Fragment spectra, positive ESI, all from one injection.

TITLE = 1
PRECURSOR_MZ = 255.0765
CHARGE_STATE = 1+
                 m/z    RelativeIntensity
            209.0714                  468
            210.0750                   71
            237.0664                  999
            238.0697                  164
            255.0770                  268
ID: C14H11N2O3+; most likely C14H10N2O3 as [M+H]+. No structure assigned. Eluted at 11.7 min.
Candidates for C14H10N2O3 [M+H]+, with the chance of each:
  6-(hydroxymethyl)phenazine-1-carboxylic acid, O=C(O)c1cccc2nc3c(CO)cccc3nc12 (12%)
  not listed (88%)
Fragment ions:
  255.0770 C14H11N2O3+ (precursor)
  237.0664 C14H9N2O2+ loss of H2O
  209.0714 C13H9N2O+ loss of CH2O2

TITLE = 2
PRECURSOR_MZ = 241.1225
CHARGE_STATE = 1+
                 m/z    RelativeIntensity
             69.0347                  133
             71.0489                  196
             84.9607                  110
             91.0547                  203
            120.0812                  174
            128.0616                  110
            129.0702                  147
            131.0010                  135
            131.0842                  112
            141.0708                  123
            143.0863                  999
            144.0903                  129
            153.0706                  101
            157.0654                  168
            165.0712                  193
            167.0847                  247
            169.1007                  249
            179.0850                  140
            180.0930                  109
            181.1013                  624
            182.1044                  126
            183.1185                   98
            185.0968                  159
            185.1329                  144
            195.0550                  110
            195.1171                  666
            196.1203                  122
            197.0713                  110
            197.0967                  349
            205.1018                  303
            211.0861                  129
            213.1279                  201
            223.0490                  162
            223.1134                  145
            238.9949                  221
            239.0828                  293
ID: Formula only (level 4): ion C16H17O2+; adduct uncertain. Eluted at 12.0 min.
Fragment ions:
  213.1279 C15H17O+ loss of CO
  205.1018 C16H13+ loss of 2 H2O
  197.0967 C14H13O+ loss of C2H4O
  195.1171 C15H15+ loss of CH2O2
  185.1329 C14H17+ loss of C2O2
  185.0968 C13H13O+ loss of C3H4O
  181.1013 C14H13+ loss of C2H4O2
  180.0930 C14H12+•
  179.0850 C14H11+ loss of C2H6O2
  169.1007 C13H13+ loss of C3H4O2
  165.0712 C13H9+ loss of C3H8O2
  157.0654 C11H9O+ loss of C5H8O
  153.0706 C12H9+ loss of C4H8O2
  143.0863 C11H11+ loss of C5H6O2
  141.0708 C11H9+ loss of C5H8O2
  129.0702 C10H9+ loss of C6H8O2
  128.0616 C10H8+•
  91.0547 C7H7+ loss of C9H10O2
  71.0489 C4H7O+ loss of C12H10O

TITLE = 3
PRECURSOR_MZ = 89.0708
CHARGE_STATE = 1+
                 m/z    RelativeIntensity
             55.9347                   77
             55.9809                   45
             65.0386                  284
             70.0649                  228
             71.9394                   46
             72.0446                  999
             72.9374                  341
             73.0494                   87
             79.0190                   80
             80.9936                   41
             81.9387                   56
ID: C3H9N2O+; most likely C3H8N2O as [M+H]+. No structure assigned. Eluted at 12.1 min.
Candidates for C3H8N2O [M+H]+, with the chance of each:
  1,1-Dimethylurea, CN(C)C(N)=O (27%)
  beta-alaninamide, NCCC(N)=O (5%)
  not listed (68%)
Fragment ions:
  72.0446 C3H6NO+ loss of NH3

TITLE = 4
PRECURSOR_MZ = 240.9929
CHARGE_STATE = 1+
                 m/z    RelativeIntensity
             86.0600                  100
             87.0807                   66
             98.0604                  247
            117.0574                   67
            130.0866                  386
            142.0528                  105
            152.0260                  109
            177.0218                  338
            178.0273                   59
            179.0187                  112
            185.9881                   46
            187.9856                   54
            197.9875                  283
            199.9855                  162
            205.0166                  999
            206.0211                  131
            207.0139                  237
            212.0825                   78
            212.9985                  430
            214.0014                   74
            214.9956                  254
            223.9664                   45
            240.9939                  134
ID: C10H7Cl2N2O+; most likely C10H6Cl2N2O as [M+H]+. No structure assigned. Eluted at 12.3 min.
Fragment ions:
  240.9939 C10H7Cl2N2O+ (precursor)
  223.9664 C10H4Cl2NO+ loss of NH3
  212.9985 C9H7Cl2N2+ loss of CO
  205.0166 C10H6ClN2O+ loss of HCl
  197.9875 C9H6Cl2N+ loss of HNCO
  185.9881 C8H6Cl2N+ loss of C2HNO
  177.0218 C9H6ClN2+ loss of CHClO
  152.0260 C8H7ClN+ loss of C2ClNO
  142.0528 C9H6N2+•

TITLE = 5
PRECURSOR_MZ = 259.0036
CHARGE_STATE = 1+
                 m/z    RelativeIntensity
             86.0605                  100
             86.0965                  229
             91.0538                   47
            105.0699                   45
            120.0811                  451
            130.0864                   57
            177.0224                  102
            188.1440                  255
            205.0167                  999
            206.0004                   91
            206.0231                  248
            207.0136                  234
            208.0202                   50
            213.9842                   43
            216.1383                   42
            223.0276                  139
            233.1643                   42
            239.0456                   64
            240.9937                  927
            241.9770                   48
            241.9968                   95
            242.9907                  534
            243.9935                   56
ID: C10H9Cl2N2O2+; most likely C10H8Cl2N2O2 as [M+H]+. No structure assigned. Eluted at 12.3 min.
Fragment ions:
  241.9770 C10H6Cl2NO2+ loss of NH3
  240.9937 C10H7Cl2N2O+ loss of H2O
  223.0276 C10H8ClN2O2+ loss of HCl
  205.0167 C10H6ClN2O+ loss of H3ClO
  177.0224 C9H6ClN2+ loss of CH3ClO2
  105.0699 C8H9+ loss of C2Cl2N2O2
  91.0538 C7H7+ loss of C3H2Cl2N2O2
  86.0605 C4H8NO+ loss of C6HCl2NO

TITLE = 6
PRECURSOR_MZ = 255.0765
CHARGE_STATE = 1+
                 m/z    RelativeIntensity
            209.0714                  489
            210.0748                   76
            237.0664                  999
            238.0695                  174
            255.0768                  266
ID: C14H11N2O3+; most likely C14H10N2O3 as [M+H]+. No structure assigned. Eluted at 11.7 min.
Candidates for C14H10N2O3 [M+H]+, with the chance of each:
  6-(hydroxymethyl)phenazine-1-carboxylic acid, O=C(O)c1cccc2nc3c(CO)cccc3nc12 (12%)
  not listed (88%)
Fragment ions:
  255.0768 C14H11N2O3+ (precursor)
  237.0664 C14H9N2O2+ loss of H2O
  209.0714 C13H9N2O+ loss of CH2O2

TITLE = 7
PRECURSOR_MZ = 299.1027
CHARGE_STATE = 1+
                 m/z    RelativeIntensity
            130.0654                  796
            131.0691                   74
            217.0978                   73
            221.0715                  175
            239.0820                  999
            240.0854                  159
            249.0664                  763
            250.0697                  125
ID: Tentative composition C16H15N2O4+. Eluted at 11.7 min.
Fragment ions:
  249.0664 C15H9N2O2+ loss of CH6O2
  239.0820 C14H11N2O2+ loss of C2H4O2
  221.0715 C14H9N2O+ loss of C2H6O3
  217.0978 C12H13N2O2+ loss of C4H2O2
  130.0654 C9H8N+ loss of C7H7NO4

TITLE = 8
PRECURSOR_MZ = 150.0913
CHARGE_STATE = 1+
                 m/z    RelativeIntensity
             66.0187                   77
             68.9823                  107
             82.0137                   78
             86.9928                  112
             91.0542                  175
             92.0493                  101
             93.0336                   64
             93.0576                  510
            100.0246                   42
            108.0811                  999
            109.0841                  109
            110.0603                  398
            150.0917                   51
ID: C9H12NO+; most likely C9H11NO as [M+H]+. No structure assigned. Eluted at 12.3 min.
Fragment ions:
  150.0917 C9H12NO+ (precursor)
  110.0603 C6H8NO+ loss of C3H4
  108.0811 C7H10N+ loss of C2H2O
  93.0576 C6H7N+•
  93.0336 C6H5O+ loss of C3H7N
  92.0493 C6H6N+ loss of C3H6O
  91.0542 C7H7+ loss of C2H5NO

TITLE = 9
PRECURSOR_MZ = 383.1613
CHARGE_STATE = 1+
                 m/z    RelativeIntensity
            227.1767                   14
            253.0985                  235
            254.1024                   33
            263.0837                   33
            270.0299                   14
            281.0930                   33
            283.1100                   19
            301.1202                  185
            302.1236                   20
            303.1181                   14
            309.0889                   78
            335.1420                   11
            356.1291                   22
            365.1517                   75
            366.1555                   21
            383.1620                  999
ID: C16H28N2NaO5S+; most likely C16H28N2O5S as [M+Na]+. No structure assigned. Likely class: Fatty Acyls. Eluted at 11.8 min.
Candidates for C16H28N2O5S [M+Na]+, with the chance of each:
  CC(C)=CC(=O)SCCNC(=O)CCNC(=O)C(O)C(C)(C)CO (21%)
  not listed (79%)
Fragment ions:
  383.1620 C16H28N2NaO5S+ (precursor)
  365.1517 C16H26N2NaO4S+ loss of H2O
  335.1420 C15H24N2NaO3S+ loss of CH4O2
  309.0889 C12H18N2NaO4S+ loss of C4H10O
  301.1202 C11H22N2NaO4S+ loss of C5H6O
  283.1100 C11H20N2NaO3S+ loss of C5H8O2
  281.0930 C11H18N2NaO3S+ loss of C5H10O2
  263.0837 C11H16N2NaO2S+ loss of C5H12O3
  253.0985 C10H18N2NaO2S+ loss of C6H10O3

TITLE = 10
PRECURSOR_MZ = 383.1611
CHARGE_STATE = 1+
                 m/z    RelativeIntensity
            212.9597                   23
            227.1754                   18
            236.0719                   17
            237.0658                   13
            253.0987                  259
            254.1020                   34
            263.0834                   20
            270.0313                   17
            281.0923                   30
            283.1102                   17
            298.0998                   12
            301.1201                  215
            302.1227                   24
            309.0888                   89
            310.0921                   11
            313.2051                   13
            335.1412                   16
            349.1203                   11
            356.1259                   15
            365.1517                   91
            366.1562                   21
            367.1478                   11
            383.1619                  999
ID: C16H28N2NaO5S+; most likely C16H28N2O5S as [M+Na]+. No structure assigned. Eluted at 11.8 min.
Candidates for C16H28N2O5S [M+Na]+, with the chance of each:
  CC(C)=CC(=O)SCCNC(=O)CCNC(=O)C(O)C(C)(C)CO (21%)
  not listed (79%)
Fragment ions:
  383.1619 C16H28N2NaO5S+ (precursor)
  365.1517 C16H26N2NaO4S+ loss of H2O
  335.1412 C15H24N2NaO3S+ loss of CH4O2
  309.0888 C12H18N2NaO4S+ loss of C4H10O
  301.1201 C11H22N2NaO4S+ loss of C5H6O
  283.1102 C11H20N2NaO3S+ loss of C5H8O2
  263.0834 C11H16N2NaO2S+ loss of C5H12O3
  253.0987 C10H18N2NaO2S+ loss of C6H10O3
  236.0719 C10H15NNaO2S+ loss of C6H13NO3
  227.1754 C12H23N2O2+ loss of C4H5NaO3S

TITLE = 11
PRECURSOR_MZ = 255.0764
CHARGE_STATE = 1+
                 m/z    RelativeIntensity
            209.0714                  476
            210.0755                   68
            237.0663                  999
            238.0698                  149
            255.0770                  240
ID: C14H11N2O3+; most likely C14H10N2O3 as [M+H]+. No structure assigned. Eluted at 11.7 min.
Candidates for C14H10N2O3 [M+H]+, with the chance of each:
  6-(hydroxymethyl)phenazine-1-carboxylic acid, O=C(O)c1cccc2nc3c(CO)cccc3nc12 (12%)
  not listed (88%)
Fragment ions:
  255.0770 C14H11N2O3+ (precursor)
  237.0663 C14H9N2O2+ loss of H2O
  209.0714 C13H9N2O+ loss of CH2O2

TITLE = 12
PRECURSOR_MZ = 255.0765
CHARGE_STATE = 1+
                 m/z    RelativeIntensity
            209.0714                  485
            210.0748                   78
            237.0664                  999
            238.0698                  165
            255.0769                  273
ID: C14H11N2O3+; most likely C14H10N2O3 as [M+H]+. No structure assigned. Eluted at 11.7 min.
Candidates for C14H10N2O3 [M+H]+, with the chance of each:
  6-(hydroxymethyl)phenazine-1-carboxylic acid, O=C(O)c1cccc2nc3c(CO)cccc3nc12 (12%)
  not listed (88%)
Fragment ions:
  255.0769 C14H11N2O3+ (precursor)
  237.0664 C14H9N2O2+ loss of H2O
  209.0714 C13H9N2O+ loss of CH2O2

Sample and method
Species: Pseudomonas aurantiaca
Mass spectrometer: maXis
Study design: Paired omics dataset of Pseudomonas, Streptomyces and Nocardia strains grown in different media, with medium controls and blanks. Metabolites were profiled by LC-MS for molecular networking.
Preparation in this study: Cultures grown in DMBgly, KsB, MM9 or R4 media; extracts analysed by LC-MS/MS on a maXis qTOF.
Run details: strain: PB-St2; medium: KsB
Study: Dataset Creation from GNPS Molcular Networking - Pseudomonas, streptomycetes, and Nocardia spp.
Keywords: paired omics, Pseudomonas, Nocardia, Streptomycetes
